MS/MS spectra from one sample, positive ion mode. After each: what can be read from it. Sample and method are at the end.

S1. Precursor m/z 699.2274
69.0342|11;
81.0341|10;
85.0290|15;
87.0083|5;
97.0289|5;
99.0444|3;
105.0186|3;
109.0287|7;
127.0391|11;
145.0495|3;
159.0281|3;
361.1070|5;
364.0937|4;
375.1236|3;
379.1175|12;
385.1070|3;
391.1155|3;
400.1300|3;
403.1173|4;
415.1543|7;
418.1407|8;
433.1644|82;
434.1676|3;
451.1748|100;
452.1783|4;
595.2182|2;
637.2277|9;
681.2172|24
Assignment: C35H39O15+; most likely C35H38O15 as [M+H]+. No structure assigned. Collision energy 27.5.
Peak assignments: 681.2172: C35H37O14+ (H2O lost); 637.2277: C34H37O12+ (CH2O3 lost); 451.1748: C26H27O7+; 433.1644: C26H25O6+; 415.1543: C26H23O5+; 379.1175: C22H19O6+; 361.1070: C22H17O5+; 127.0391: C6H7O3+; 109.0287: C6H5O2+; 97.0289: C5H5O2+; 87.0083: C3H3O3+; 85.0290: C4H5O2+; 81.0341: C5H5O+; 69.0342: C4H5O+

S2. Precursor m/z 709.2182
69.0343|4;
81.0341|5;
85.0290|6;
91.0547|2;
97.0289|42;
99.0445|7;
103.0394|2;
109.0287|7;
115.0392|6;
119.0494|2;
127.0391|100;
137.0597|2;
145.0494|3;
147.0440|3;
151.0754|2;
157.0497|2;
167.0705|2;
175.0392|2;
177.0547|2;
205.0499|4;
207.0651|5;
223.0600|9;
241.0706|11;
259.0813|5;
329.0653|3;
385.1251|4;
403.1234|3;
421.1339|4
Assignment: C29H41O20+; most likely C29H40O20 as [M+H]+. No structure assigned. Collision energy 27.5.
Peak assignments: 259.0813: C11H15O7+; 241.0706: C11H13O6+; 223.0600: C11H11O5+; 207.0651: C11H11O4+; 127.0391: C6H7O3+; 115.0392: C5H7O3+; 109.0287: C6H5O2+; 99.0445: C5H7O2+; 97.0289: C5H5O2+; 85.0290: C4H5O2+; 81.0341: C5H5O+; 69.0343: C4H5O+

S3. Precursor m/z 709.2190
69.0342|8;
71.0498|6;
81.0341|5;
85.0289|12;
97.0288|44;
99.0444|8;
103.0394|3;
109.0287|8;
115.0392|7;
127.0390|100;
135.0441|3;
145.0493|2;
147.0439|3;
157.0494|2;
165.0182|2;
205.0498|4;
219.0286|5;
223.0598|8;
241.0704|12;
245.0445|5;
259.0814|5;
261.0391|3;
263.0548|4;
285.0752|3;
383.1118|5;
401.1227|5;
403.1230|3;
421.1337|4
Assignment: C29H41O20+; most likely C29H40O20 as [M+H]+. No structure assigned. Class: Saccharolipids. Collision energy 27.5.
Peak assignments: 383.1118: C21H19O7+; 263.0548: C13H11O6+; 259.0814: C11H15O7+; 245.0445: C13H9O5+; 241.0704: C11H13O6+; 223.0598: C11H11O5+; 219.0286: C11H7O5+; 205.0498: C11H9O4+; 127.0390: C6H7O3+; 115.0392: C5H7O3+; 109.0287: C6H5O2+; 99.0444: C5H7O2+; 97.0288: C5H5O2+; 85.0289: C4H5O2+; 81.0341: C5H5O+; 71.0498: C4H7O+; 69.0342: C4H5O+

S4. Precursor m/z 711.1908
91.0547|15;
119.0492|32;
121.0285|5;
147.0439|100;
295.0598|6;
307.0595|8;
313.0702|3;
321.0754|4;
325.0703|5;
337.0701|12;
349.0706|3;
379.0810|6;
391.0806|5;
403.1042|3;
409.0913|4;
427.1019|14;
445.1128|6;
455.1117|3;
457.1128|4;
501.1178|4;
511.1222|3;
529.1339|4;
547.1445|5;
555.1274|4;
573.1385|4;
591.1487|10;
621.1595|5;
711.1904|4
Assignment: C35H35O16+; most likely C35H34O16 as [M+H]+. No structure assigned. Class: Flavonoids. Collision energy 27.5.
Peak assignments: 711.1904: C35H35O16+ precursor; 621.1595: C32H29O13+ (C3H6O3 lost); 591.1487: C31H27O12+; 573.1385: C31H25O11+; 547.1445: C26H27O13+; 445.1128: C22H21O10+; 427.1019: C22H19O9+; 409.0913: C22H17O8+; 391.0806: C22H15O7+; 379.0810: C21H15O7+; 337.0701: C19H13O6+; 325.0703: C18H13O6+; 307.0595: C18H11O5+; 295.0598: C17H11O5+; 147.0439: C9H7O2+; 121.0285: C7H5O2+; 119.0492: C8H7O+; 91.0547: C7H7+

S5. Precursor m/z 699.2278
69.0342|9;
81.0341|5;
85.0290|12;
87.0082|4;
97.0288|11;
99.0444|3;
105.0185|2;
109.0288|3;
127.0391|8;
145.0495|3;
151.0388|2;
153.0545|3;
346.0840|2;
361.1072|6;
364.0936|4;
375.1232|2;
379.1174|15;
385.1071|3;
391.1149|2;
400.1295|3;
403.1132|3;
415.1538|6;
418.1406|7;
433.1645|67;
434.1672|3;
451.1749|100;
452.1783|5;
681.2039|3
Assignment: C35H39O15+; most likely C35H38O15 as [M+H]+. No structure assigned. Collision energy 27.5.
Peak assignments: 451.1749: C26H27O7+; 433.1645: C26H25O6+; 415.1538: C26H23O5+; 379.1174: C22H19O6+; 361.1072: C22H17O5+; 127.0391: C6H7O3+; 97.0288: C5H5O2+; 87.0082: C3H3O3+; 85.0290: C4H5O2+; 81.0341: C5H5O+; 69.0342: C4H5O+

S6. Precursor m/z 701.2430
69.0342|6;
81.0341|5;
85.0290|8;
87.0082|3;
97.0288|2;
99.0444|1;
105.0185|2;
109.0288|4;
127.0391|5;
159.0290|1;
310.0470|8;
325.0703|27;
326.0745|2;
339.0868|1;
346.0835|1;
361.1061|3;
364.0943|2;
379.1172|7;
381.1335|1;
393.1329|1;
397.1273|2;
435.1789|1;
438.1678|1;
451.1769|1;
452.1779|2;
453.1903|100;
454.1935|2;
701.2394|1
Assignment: C35H41O15+; most likely C35H40O15 as [M+H]+. No structure assigned. Collision energy 27.5.
Peak assignments: 701.2394: C35H41O15+ precursor; 453.1903: C26H29O7+; 379.1172: C22H19O6+; 325.0703: C18H13O6+; 127.0391: C6H7O3+; 85.0290: C4H5O2+; 81.0341: C5H5O+; 69.0342: C4H5O+

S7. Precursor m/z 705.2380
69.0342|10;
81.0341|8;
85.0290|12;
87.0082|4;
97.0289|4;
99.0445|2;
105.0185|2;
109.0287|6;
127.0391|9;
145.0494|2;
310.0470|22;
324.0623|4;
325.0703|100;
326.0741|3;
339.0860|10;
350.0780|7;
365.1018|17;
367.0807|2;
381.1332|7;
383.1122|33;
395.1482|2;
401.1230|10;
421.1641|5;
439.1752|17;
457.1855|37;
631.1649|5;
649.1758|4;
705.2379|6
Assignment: Tentative composition C34H41O16+. Collision energy 27.5.
Peak assignments: 705.2379: C34H41O16+ precursor; 631.1649: C30H31O15+ (C4H10O lost); 457.1855: C25H29O8+; 439.1752: C25H27O7+; 421.1641: C25H25O6+; 401.1230: C21H21O8+; 383.1122: C21H19O7+; 381.1332: C22H21O6+; 365.1018: C21H17O6+; 339.0860: C19H15O6+; 325.0703: C18H13O6+; 310.0470: C17H10O6+•; 127.0391: C6H7O3+; 109.0287: C6H5O2+; 97.0289: C5H5O2+; 87.0082: C3H3O3+; 85.0290: C4H5O2+; 81.0341: C5H5O+; 69.0342: C4H5O+

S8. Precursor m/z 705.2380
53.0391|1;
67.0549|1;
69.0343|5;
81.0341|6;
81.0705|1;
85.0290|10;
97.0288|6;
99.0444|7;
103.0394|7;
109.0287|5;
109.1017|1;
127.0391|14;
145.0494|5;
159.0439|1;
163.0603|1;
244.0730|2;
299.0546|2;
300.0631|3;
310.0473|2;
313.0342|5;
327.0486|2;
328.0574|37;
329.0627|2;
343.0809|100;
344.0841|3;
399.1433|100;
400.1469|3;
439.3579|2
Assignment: C34H41O16+; most likely C34H40O16 as [M+H]+. No structure assigned. Collision energy 27.5.
Peak assignments: 399.1433: C22H23O7+; 343.0809: C18H15O7+; 328.0574: C17H12O7+•; 313.0342: C16H9O7+; 145.0494: C6H9O4+; 127.0391: C6H7O3+; 109.0287: C6H5O2+; 103.0394: C4H7O3+; 99.0444: C5H7O2+; 97.0288: C5H5O2+; 85.0290: C4H5O2+; 81.0341: C5H5O+; 69.0343: C4H5O+

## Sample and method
Study organism: Ormosia hosiei
Acquired on: Q Exactive
Project: Reference metabolome of Ormosia hosiei, several tissues, redundant spectra removed
